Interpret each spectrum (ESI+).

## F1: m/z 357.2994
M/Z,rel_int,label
115.0389,1000,C5H7O3+
287.0067,296,
115.9641,215,
156.8904,67,
133.0496,66,C5H9O4+
288.0042,58,
174.9004,58,
186.8449,53,
217.2498,50,
345.6579,50,
188.0415,49,
224.8896,49,
Assignment: Ion C21H41O4+, likely [M+H]+ of C21H40O4; structure open. Class: Fatty Acyls. (p = 0.95). It comes off at 6 s.

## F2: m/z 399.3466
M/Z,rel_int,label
111.0440,1000,C6H7O2+
129.0545,576,C6H9O3+
101.0597,544,C5H9O2+
199.0724,508,
98.9842,120,
143.0100,119,
147.0642,76,C6H11O4+
125.0002,65,
106.8786,56,
299.1619,54,
300.3205,48,
104.8529,47,
114.9819,43,
Assignment: Ion C24H47O4+, likely [M+H]+ of C24H46O4; structure open. Class: Fatty Acyls. (p = 0.96). It comes off at 27 s.
Chance of each structure for C24H46O4 [M+H]+: bis(7-methyloctyl) hexanedioate, CC(C)CCCCCCOC(=O)CCCCC(=O)OCCCCCCC(C)C 0.13; bis(3,5,5-trimethylhexyl) hexanedioate, CC(CCOC(=O)CCCCC(=O)OCCC(C)CC(C)(C)C)CC(C)(C)C 0.05; dinonyl hexanedioate, CCCCCCCCCOC(=O)CCCCC(=O)OCCCCCCCCC 0.04; other 0.78

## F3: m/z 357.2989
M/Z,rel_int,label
115.0389,1000,C5H7O3+
115.9640,231,
287.0065,178,
133.0489,58,C5H9O4+
315.8181,54,
156.8896,53,
108.9261,45,
357.2949,44,
189.8151,42,
90.0420,41,
Assignment: Ion C21H41O4+, likely [M+H]+ of C21H40O4; structure open. Class: Fatty Acyls. (p = 0.96). It comes off at 67 s.

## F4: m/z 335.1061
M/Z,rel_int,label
335.1059,1000,C16H19N2O4S+ precursor
160.0426,570,C6H10NO2S+
176.0705,365,C10H10NO2+
217.0639,194,C8H13N2O3S+ (piece *NC1C(=O)N2C1SC(C)(C)C2C(=O)O)
189.0692,98,
114.0372,52,C5H8NS+
91.0544,51,C7H7+ benzyl/tropylium
220.0425,45,C11H10NO2S+
289.1002,37,C15H17N2O2S+ loss of CH2O2
317.0952,26,C16H17N2O3S+ loss of H2O
128.0530,23,C6H10NS+
159.0915,15,
116.0708,15,C5H10NO2+
174.0580,13,C7H12NO2S+
203.0814,10,C11H11N2O2+
307.1125,9,
Assignment: Neutral formula C16H18N2O4S ([M+H]+); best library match Penicillin G, SMILES C(=O)(O)C1N2C(=O)C(NC(=O)Cc3ccccc3)C2SC1(C)C. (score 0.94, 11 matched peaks). It comes off at 155 s.

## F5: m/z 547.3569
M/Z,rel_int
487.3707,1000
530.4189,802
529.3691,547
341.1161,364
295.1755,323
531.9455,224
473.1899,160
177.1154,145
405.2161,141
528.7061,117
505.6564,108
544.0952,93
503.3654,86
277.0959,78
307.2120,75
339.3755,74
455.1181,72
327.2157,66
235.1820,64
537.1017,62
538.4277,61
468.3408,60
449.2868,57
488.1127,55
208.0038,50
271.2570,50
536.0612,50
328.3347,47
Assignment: Not annotated. It comes off at 178 s.

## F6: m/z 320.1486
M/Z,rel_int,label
133.0648,1000,C9H9O+
124.0757,991,C7H10NO+
292.1542,841,C16H22NO4+ loss of CO
179.0701,745,C10H11O3+
250.1547,295,
320.1491,259,C17H22NO5+ precursor
142.0862,124,C7H12NO2+
114.0915,93,C6H12NO+
105.0699,80,C8H9+
152.1069,37,
123.0441,35,
170.0812,26,
121.0649,19,
107.0489,16,
207.0654,15,
151.0756,14,
238.1555,11,
Assignment: Composition C17H22NO5+; not identified further. (p = 0.98). It comes off at 262 s.

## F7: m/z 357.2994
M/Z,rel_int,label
115.0390,1000,C5H7O3+
288.1107,216,
287.0067,156,
287.1199,78,
133.0497,72,C5H9O4+
128.9539,71,
115.9646,48,
178.9214,39,
122.0287,37,
Assignment: Ion C21H41O4+, likely [M+H]+ of C21H40O4; structure open. (p = 0.94). It comes off at 271 s.

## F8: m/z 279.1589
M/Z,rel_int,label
149.0231,1000,C8H5O3+
201.0457,579,
159.0801,562,C11H11O+
95.0855,356,C7H11+
219.0562,341,
109.1010,315,C8H13+
261.2210,302,
121.1009,252,C9H13+
166.1227,211,
123.1171,199,C9H15+
107.0844,166,
261.1845,156,
188.8788,139,
163.1521,128,
203.1034,117,
158.1291,116,
157.1084,114,
92.1126,114,
Assignment: Ion C16H23O4+, likely [M+H]+ of C16H22O4; structure open. Class: Benzene and substituted derivatives. (p = 0.94). It comes off at 281 s.
Chance of each structure for C16H22O4 [M+H]+: Dibutyl phthalate, CCCCOC(=O)c1ccccc1C(=O)OCCCC 0.13; Diisobutyl phthalate, CC(C)COC(=O)c1ccccc1C(=O)OCC(C)C 0.06; other 0.81

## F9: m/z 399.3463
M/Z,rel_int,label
111.0441,1000,C6H7O2+
129.0546,588,C6H9O3+
199.0727,561,
101.0597,458,C5H9O2+
143.0105,158,
98.9849,105,
101.0959,91,C6H13O+
299.1591,73,
193.9567,55,
140.1495,52,
310.7375,51,
153.8115,50,
369.0505,48,
113.8637,46,
Assignment: Ion C24H47O4+, likely [M+H]+ of C24H46O4; structure open. Class: Fatty Acyls. (p = 0.96). It comes off at 303 s.
Chance of each structure for C24H46O4 [M+H]+: bis(7-methyloctyl) hexanedioate, CC(C)CCCCCCOC(=O)CCCCC(=O)OCCCCCCC(C)C 0.13; bis(3,5,5-trimethylhexyl) hexanedioate, CC(CCOC(=O)CCCCC(=O)OCCC(C)CC(C)(C)C)CC(C)(C)C 0.05; dinonyl hexanedioate, CCCCCCCCCOC(=O)CCCCC(=O)OCCCCCCCCC 0.04; other 0.78

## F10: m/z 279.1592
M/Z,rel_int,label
149.0234,1000,C8H5O3+
105.0338,748,C7H5O+
261.0906,337,
145.1223,321,C8H17O2+
261.1837,321,
233.0969,279,
159.0807,269,C11H11O+
133.0288,252,C8H5O2+
135.0800,194,C9H11O+
109.1011,177,C8H13+
107.0851,175,C8H11+
243.1365,173,
217.1004,156,
121.1014,155,C9H13+
95.0859,150,C7H11+
97.1018,129,C7H13+
127.1119,125,C8H15O+
243.2099,116,
203.1635,110,
261.2219,110,
137.0950,109,
145.1014,102,C11H13+
109.0656,100,C7H9O+
158.9005,97,
177.0913,93,C11H13O2+
106.8734,93,
172.8839,91,
137.1456,88,
Assignment: Composition C16H23O4+; not identified further. Class: Benzene and substituted derivatives. (p = 0.99). It comes off at 348 s.

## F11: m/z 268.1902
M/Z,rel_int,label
268.1907,1000,C15H26NO3+ precursor
250.1797,314,C15H24NO2+ loss of H2O
174.1488,190,C9H20NO2+ loss of C6H6O
136.0618,90,
156.1382,75,C9H18NO+
227.9252,72,
116.1071,43,C6H14NO+
98.0966,38,C6H12N+
135.0806,37,C9H11O+
128.9534,23,
237.9208,22,
250.1200,18,
209.2005,13,
105.0338,12,
236.1077,11,
107.0494,10,
134.1175,10,
191.0233,8,
134.0603,8,
149.0593,8,
209.0953,7,
138.1286,7,
100.1119,6,
131.0496,6,
224.9807,6,
192.1377,5,
210.1492,5,
Assignment: Ion C15H26NO3+, likely [M+H]+ of C15H25NO3; structure open. Class: Phenol ethers. (p = 0.96). It comes off at 362 s.
Chance of each structure for C15H25NO3 [M+H]+: CC(O)CN(CC(C)O)CC(C)Oc1ccccc1 (in silico) 0.14; CC(O)CN(CC(C)O)C(C)COc1ccccc1 (in silico) 0.05; other 0.81

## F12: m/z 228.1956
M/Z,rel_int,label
175.1481,1000,C13H19+ loss of 2 H2O + NH3
210.1850,576,C13H24NO+ loss of H2O
193.1586,564,C13H21O+ loss of H2O + NH3
228.1956,537,C13H26NO2+ precursor
95.0857,524,C7H11+
109.1013,521,C8H13+
211.1690,256,C13H23O2+ loss of NH3
97.1014,190,C7H13+
133.1012,188,C10H13+ loss of C3H13NO2
119.0857,157,C9H11+
151.1481,136,C11H19+ loss of C2H7NO2
137.0961,115,
111.0805,106,C7H11O+
147.1168,93,C11H15+ loss of C2H11NO2
123.1169,81,C9H15+
149.1325,74,C11H17+ loss of C2H9NO2
135.1169,70,C10H15+ loss of C3H11NO2
93.0700,65,C7H9+
111.1170,57,C8H15+
97.0650,56,C6H9O+
151.1117,52,C10H15O+ loss of C3H11NO
123.0805,52,C8H11O+
107.0856,51,C8H11+
129.0910,49,C7H13O2+ loss of C6H13N
121.1012,49,C9H13+
105.0700,38,
125.0963,37,
115.0756,37,
Assignment: Composition C13H26NO2+; not identified further. Class: Fatty Acyls. (p = 1.00). It comes off at 364 s.

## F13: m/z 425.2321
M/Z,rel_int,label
215.0700,1000,C13H11O3+
217.0855,497,C13H13O3+
213.0908,412,C14H13O2+
135.1167,236,C10H15+
229.0854,217,C14H13O3+
199.0750,152,C13H11O2+
257.0798,108,C15H13O4+
159.1169,102,C12H15+
147.1165,93,C11H15+
395.2221,84,C25H31O4+ loss of CH2O
177.1275,74,C12H17O+
149.1331,73,C11H17+
377.2154,73,
407.2222,69,C26H31O4+ loss of H2O
201.0919,64,C13H13O2+
253.0850,63,C16H13O3+
345.1880,60,
161.1325,59,C12H17+
165.1276,54,C11H17O+
357.1801,48,
375.1946,47,C25H27O3+ loss of CH6O2
227.1069,46,C15H15O2+
389.2094,46,C26H29O3+ loss of 2 H2O
185.1331,36,
195.1352,36,
243.1009,33,
352.4297,32,
179.1460,30,
Assignment: Composition C26H33O5+; not identified further. (p = 0.99). It comes off at 422 s.

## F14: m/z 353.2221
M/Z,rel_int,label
162.1277,1000,C11H16N+
244.1570,549,C15H20N2O+•
190.0862,81,C11H12NO2+
335.2119,72,C22H27N2O+ loss of H2O
294.1853,71,C20H24NO+ loss of C2H5NO
353.2201,60,C22H29N2O2+ precursor
322.1799,33,
262.1678,23,
190.1228,13,
Assignment: Composition C22H29N2O2+; not identified further. Class: Oxazinanes. (p = 1.00). It comes off at 436 s.

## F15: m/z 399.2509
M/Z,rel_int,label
199.0726,1000,C6H16O5P+
299.1615,293,C12H28O6P+
143.0103,152,C2H8O5P+
101.0962,99,C6H13O+
111.0440,94,
129.0546,82,
98.9842,56,H4O4P+
101.0597,42,
124.9997,35,C2H6O4P+
243.0985,35,C8H20O6P+
399.2497,25,C18H40O7P+ precursor
213.0537,21,
225.0882,20,C8H18O5P+
255.1953,12,
279.0986,12,
147.0652,10,
Assignment: C18H39O7P, [M+H]+: Tri(butoxyethyl)phosphate or an isomer (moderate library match). O(CCOCCCC)P(=O)(OCCOCCCC)OCCOCCCC. (Organic acids and derivatives / Organic phosphoric acids and derivatives). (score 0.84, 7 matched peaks). It comes off at 455 s.

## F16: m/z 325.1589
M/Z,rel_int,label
105.0336,1000,C7H5O+
205.1010,395,C16H13+
221.0958,76,C16H13O+
325.1574,64,C24H21O+ precursor
105.0698,50,C8H9+
219.1162,46,C17H15+
91.0542,22,
307.1481,21,
107.0492,18,
229.1011,15,
193.1013,15,
233.1644,14,
265.9893,11,
Assignment: Composition C24H21O+; not identified further. (p = 0.95). It comes off at 506 s.

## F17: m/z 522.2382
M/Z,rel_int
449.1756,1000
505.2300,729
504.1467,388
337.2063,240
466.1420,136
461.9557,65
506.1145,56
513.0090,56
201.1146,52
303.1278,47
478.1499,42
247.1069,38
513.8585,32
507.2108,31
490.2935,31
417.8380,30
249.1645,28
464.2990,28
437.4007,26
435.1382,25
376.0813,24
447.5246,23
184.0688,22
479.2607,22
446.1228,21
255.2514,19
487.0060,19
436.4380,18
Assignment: Unassigned. It comes off at 615 s.

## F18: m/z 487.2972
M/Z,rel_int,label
375.1714,1000,C21H28O4P+
319.1089,196,C17H20O4P+
431.2337,140,C25H36O4P+ loss of C4H8
263.0447,13,
Assignment: Ion C29H44O4P+, likely [M+H]+ of C29H43O4P; structure open. Class: Organic phosphoric acids and derivatives. (p = 0.94). It comes off at 657 s.
Chance of each structure for C29H43O4P [M+H]+: CC(C)(C)c1cc2c(c(C(C)(C)C)c1)OP(=O)(O)Oc1c(cc(C(C)(C)C)cc1C(C)(C)C)C2 0.48; CC(C)(C)c1ccc2c(C(C)(C)C)c1Cc1c(C(C)(C)C)ccc(c1C(C)(C)C)OP(=O)(O)O2 0.04; COP1(=O)Oc2c(cc(C(C)(C)C)cc2C(C)(C)C)-c2cc(C(C)(C)C)cc(C(C)(C)C)c2O1 0.04; CC(C)(C)c1cc2c(c(C(C)(C)C)c1)Cc1c(cc(C(C)(C)C)cc1C(C)(C)C)OP(=O)(O)O2 0.04; other 0.40

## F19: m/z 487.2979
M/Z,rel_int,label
375.1715,1000,C21H28O4P+
319.1089,194,C17H20O4P+
431.2339,139,C25H36O4P+ loss of C4H8
263.0466,16,
Assignment: Ion C29H44O4P+, likely [M+H]+ of C29H43O4P; structure open. (p = 0.94). It comes off at 721 s.
Chance of each structure for C29H43O4P [M+H]+: CC(C)(C)c1cc2c(c(C(C)(C)C)c1)OP(=O)(O)Oc1c(cc(C(C)(C)C)cc1C(C)(C)C)C2 0.48; CC(C)(C)c1ccc2c(C(C)(C)C)c1Cc1c(C(C)(C)C)ccc(c1C(C)(C)C)OP(=O)(O)O2 0.04; COP1(=O)Oc2c(cc(C(C)(C)C)cc2C(C)(C)C)-c2cc(C(C)(C)C)cc(C(C)(C)C)c2O1 0.04; CC(C)(C)c1cc2c(c(C(C)(C)C)c1)Cc1c(cc(C(C)(C)C)cc1C(C)(C)C)OP(=O)(O)O2 0.04; other 0.40

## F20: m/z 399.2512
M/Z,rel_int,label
199.0725,1000,C6H16O5P+
143.0103,264,C2H8O5P+
101.0961,174,
98.9841,166,
299.1610,162,C12H28O6P+
124.9996,102,C2H6O4P+
111.0441,87,
129.0547,58,
243.0988,38,C8H20O6P+
101.0599,34,
296.2940,26,
343.1299,24,
399.2541,10,C18H40O7P+ precursor
Assignment: Formula C18H39O7P, ion [M+H]+. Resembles Tri(butoxyethyl)phosphate (CCCCOCCOP(=O)(OCCOCCCC)OCCOCCCC) but not peak for peak; possibly an isomer. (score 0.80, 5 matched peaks). It comes off at 723 s.

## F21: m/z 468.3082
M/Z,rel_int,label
184.0731,1000,C5H15NO4P+
104.1070,468,C5H14NO+
468.3080,150,C22H47NO7P+ precursor
450.2976,83,C22H45NO6P+ loss of H2O
285.2421,42,C17H33O3+
258.1097,24,
100.1121,13,
391.2247,12,
124.9997,11,
Assignment: lysophosphatidylcholine; LPC 14:0; C22H46NO7P; [M+H]+. It comes off at 738 s.

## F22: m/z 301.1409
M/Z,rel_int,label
301.1411,1000,C16H22NaO4+ precursor
187.1115,146,C13H15O+
245.0780,56,C12H14NaO4+ loss of C4H8
240.2320,18,
111.0442,11,C6H7O2+
199.1112,11,C14H15O+
201.1272,10,C14H17O+
283.2053,10,
171.0047,8,
191.0463,6,
159.0794,6,
129.0552,6,
112.0480,5,
Assignment: Ion C16H22NaO4+, likely [M+Na]+ of C16H22O4; structure open. (p = 0.95). It comes off at 741 s.
Chance of each structure for C16H22O4 [M+Na]+: Diisobutyl phthalate, CC(C)COC(=O)c1ccccc1C(=O)OCC(C)C 0.37; Dibutyl terephthalate, CCCCOC(=O)c1ccc(C(=O)OCCCC)cc1 0.09; bis(2-methylpropyl) benzene-1,4-dicarboxylate, CC(C)COC(=O)c1ccc(C(=O)OCC(C)C)cc1 0.04; other 0.50

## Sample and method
Species: Homo sapiens
Mass spectrometer: LTQ Orbitrap Velos
Sample metadata: treatment: mock infection; strain: Calu-3; method: lipidomics LC-MS/MS, positive mode, C18 column, LTQ Orbitrap Velos; time: 24 h; extract: MPLEx chloroform/methanol, organic phase (lipids); material: cultured lung cells, lipid extract
Study: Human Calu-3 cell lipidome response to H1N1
Keywords: omics, lipidomics, H7N9
Repository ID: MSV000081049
